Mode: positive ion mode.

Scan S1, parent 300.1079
**Abundant, over 50%** 160.0388 [C9H6NO2+], 190.0494 [C10H8NO3+]
**Less abundant, 15 to 50%** 148.0378 [C8H6NO2+], 162.0549 [C9H8NO2+], 166.0487 [C8H8NO3+], 178.0493 [C9H8NO3+], 188.0338 [C10H6NO3+], 202.0481 [C11H8NO3+], 208.0606 [C10H10NO4+], 282.0976
Interpretation: Ion C13H18NO7+, likely [M+H]+ of C13H17NO7; structure open. Retention time: 29 s.

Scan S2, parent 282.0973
**Abundant, over 50%** 84.0446 [C4H6NO+], 136.0383 [C7H6NO2+], 154.0488 [C7H8NO3+], 248.0547 [C12H10NO5+]
**Less abundant, 15 to 50%** 130.0498 [C5H8NO3+], 190.0477, 202.0497 [C11H8NO3+]
**Low abundance, up to 15%** 108.0441 [C6H6NO+], 160.0400, 266.0640 [C12H12NO6+]
Interpretation: Ion C13H16NO6+, likely [M+H]+ of C13H15NO6; structure open. Retention time: 30 s.

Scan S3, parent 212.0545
**Abundant, over 50%** 135.0298, 148.0381 [C8H6NO2+]
**Less abundant, 15 to 50%** 120.0436 [C7H6NO+], 120.0800, 148.0741, 153.0421 [C7H7NO3+•], 166.0491 [C8H8NO3+], 176.0701
**Low abundance, up to 15%** 92.0500 [C6H6N+], 107.0356
Interpretation: Ion C9H10NO5+, likely [M+H]+ of C9H9NO5; structure open. Retention time: 31 s.
Ranked candidates for C9H9NO5 [M+H]+: O=C(O)CNc1c(O)cccc1C(=O)O (in silico) (0.11) | 3-(carboxymethylamino)-2-hydroxybenzoic acid, O=C(O)CNc1cccc(C(=O)O)c1O (0.06) | 5-(carboxymethylamino)-2-hydroxybenzoic acid, O=C(O)CNc1ccc(O)c(C(=O)O)c1 (0.05) | not listed (0.78)

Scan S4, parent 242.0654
**Abundant, over 50%** 136.0392 [C7H6NO2+], 152.0331 [C7H6NO3+]
**Less abundant, 15 to 50%** 108.0451, 134.0231 [C7H4NO2+], 154.0489 [C7H8NO3+]
**Low abundance, up to 15%** 106.0281 [C6H4NO+], 135.0298, 137.0421, 160.0374, 224.0523
Interpretation: Ion C10H12NO6+, likely [M+H]+ of C10H11NO6; structure open. Likely class: Benzene and substituted derivatives. Retention time: 42 s.
Ranked candidates for C10H11NO6 [M+H]+: O=C(O)c1cc(NC(=O)C(O)CO)ccc1O (in silico) (0.17) | not listed (0.83)

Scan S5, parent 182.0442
**Abundant, over 50%** 80.0501 [C5H6N+], 108.0440 [C6H6NO+], 164.0333 [C8H6NO3+]
**Less abundant, 15 to 50%** 136.0385 [C7H6NO2+]
**Low abundance, up to 15%** 81.0330 [C5H5O+], 109.0285 [C6H5O2+], 109.0483, 137.0241, 138.0561, 165.0344
Interpretation: The ion is C8H8NO4+. Retention time: 68 s.

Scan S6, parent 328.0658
**Abundant, over 50%** 148.0385 [C8H6NO2+], 166.0491 [C8H8NO3+]
**Low abundance, up to 15%** 120.0434 [C7H6NO+], 135.0331, 149.0436, 153.0377, 162.0548 [C9H8NO2+], 194.0434 [C9H8NO4+], 216.0650 [C12H10NO3+], 247.1190
Interpretation: The ion is C13H14NO9+. Retention time: 93 s.

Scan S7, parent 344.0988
**Abundant, over 50%** 148.0384 [C8H6NO2+], 166.0487 [C8H8NO3+]
**Low abundance, up to 15%** 86.0974, 120.0459, 141.1005, 149.0393, 153.0412, 167.0528, 200.1387, 201.1214
Interpretation: Ion C14H18NO9+, likely [M+H]+ of C14H17NO9; structure open. Retention time: 140 s.

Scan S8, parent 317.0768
**Abundant, over 50%** 136.0385 [C7H6NO2+], 281.0553 [C15H9N2O4+], 299.0662 [C15H11N2O5+]
**Less abundant, 15 to 50%** 108.0442 [C6H6NO+], 146.0230
**Low abundance, up to 15%** 137.0420, 164.0339 [C8H6NO3+], 282.0593, 300.0689, 317.0777 [C15H13N2O6+ precursor]
Interpretation: Ion C15H13N2O6+, likely [M+H]+ of C15H12N2O6; structure open. Likely class: Benzene and substituted derivatives. Retention time: 145 s.

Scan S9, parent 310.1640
**Abundant, over 50%** 148.0383 [C8H6NO2+]
**Less abundant, 15 to 50%** 120.0430 [C7H6NO+], 166.0496 [C8H8NO3+], 251.0901 [C13H15O5+]
**Low abundance, up to 15%** 147.0433 [C9H7O2+], 175.0380, 207.0654, 208.0704, 236.0656, 252.0924
Interpretation: The ion is C16H24NO5+. Retention time: 161 s.

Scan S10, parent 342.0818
**Abundant, over 50%** 148.0384 [C8H6NO2+], 166.0492 [C8H8NO3+]
**Less abundant, 15 to 50%** 120.0440 [C7H6NO+]
**Low abundance, up to 15%** 86.0977, 116.0705 [C5H10NO2+], 136.0747, 149.0392, 164.0347, 167.0570, 292.0435 [C13H10NO7+]
Interpretation: Ion C14H16NO9+, likely [M+H]+ of C14H15NO9; structure open. Retention time: 177 s.
Ranked candidates for C14H15NO9 [M+H]+: 2-Hydroxy-1,4-benzoxazin-3-one glucuronide, O=C(O)C1OC(OC2Oc3ccccc3N=C2O)C(O)C(O)C1O (0.46) | not listed (0.54)

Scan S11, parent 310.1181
**Abundant, over 50%** 130.0641 [C9H8N+], 292.1075 [C17H14N3O2+]
**Less abundant, 15 to 50%** 136.0383 [C7H6NO2+], 293.1113, 310.1186 [C17H16N3O3+ precursor]
**Low abundance, up to 15%** 108.0441 [C6H6NO+], 131.0669, 247.0863, 275.0809, 294.1103
Interpretation: Ion C17H16N3O3+, likely [M+H]+ of C17H15N3O3; structure open. Retention time: 188 s.

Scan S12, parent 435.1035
**Abundant, over 50%** 148.0383 [C8H6NO2+], 166.0491 [C8H8NO3+]
**Less abundant, 15 to 50%** 188.0334 [C10H6NO3+], 224.0545 [C10H10NO5+], 283.0705 [C15H11N2O4+], 371.0865 [C18H15N2O7+]
**Low abundance, up to 15%** 167.0530, 206.0431 [C10H8NO4+], 255.0536, 255.0749 [C14H11N2O3+]
Interpretation: Ion C19H19N2O10+, likely [M+H]+ of C19H18N2O10; structure open. Retention time: 191 s.

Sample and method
Sample origin: Homo sapiens
Mass spectrometer: impact
Clinical group: Crohn's disease
Treatment: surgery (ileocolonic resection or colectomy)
Material: feces
Dataset: SEED Grants - IBD Fecal
MassIVE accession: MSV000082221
